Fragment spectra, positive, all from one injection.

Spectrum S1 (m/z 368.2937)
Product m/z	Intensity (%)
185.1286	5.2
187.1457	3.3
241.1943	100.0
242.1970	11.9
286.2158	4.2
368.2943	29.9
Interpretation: The ion is C25H38NO+. RT 519 s.

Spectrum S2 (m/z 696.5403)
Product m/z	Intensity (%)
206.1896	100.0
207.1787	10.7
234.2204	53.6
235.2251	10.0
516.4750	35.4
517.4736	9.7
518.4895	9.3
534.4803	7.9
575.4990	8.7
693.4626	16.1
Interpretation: Ion C40H74NO8+, likely [M+H]+ of C40H73NO8; structure open. Likely class: Sphingolipids. RT 578 s.

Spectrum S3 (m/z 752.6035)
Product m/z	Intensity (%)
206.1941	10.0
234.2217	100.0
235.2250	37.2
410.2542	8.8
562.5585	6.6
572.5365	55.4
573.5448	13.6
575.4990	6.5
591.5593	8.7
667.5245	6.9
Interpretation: Ion C44H82NO8+, likely [M+H]+ of C44H81NO8; structure open. Likely class: Sphingolipids. RT 643 s.

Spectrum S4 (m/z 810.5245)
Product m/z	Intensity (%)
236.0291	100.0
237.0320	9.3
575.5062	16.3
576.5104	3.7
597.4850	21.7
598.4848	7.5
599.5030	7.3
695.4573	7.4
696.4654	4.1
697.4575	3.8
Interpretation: Ion C42H78NNaO10P+, likely [M+Na]+ of C42H78NO10P; structure open. Likely class: Glycerophospholipids. RT 643 s.
Ranked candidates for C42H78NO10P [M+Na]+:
  CCCCCC=CCC=CCCCCCCCC(=O)OC(COC(=O)CCCCCCCCCCCCCCC)COP(=O)(O)OCCNC(C)C(=O)O, p=0.46
  none of these, p=0.54

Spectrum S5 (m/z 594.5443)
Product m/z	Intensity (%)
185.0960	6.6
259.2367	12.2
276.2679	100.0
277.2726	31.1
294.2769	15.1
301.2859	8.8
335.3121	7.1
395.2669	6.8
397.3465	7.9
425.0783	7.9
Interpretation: The ion is C37H72NO4+. RT 656 s.

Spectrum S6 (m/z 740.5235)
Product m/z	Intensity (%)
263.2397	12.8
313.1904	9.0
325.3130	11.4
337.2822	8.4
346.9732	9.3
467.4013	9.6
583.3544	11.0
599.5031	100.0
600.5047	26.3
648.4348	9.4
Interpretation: The ion is C41H75NO8P+. Likely class: Glycerophospholipids. RT 672 s.

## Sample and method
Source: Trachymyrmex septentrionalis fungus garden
Acquired on: maXis
Run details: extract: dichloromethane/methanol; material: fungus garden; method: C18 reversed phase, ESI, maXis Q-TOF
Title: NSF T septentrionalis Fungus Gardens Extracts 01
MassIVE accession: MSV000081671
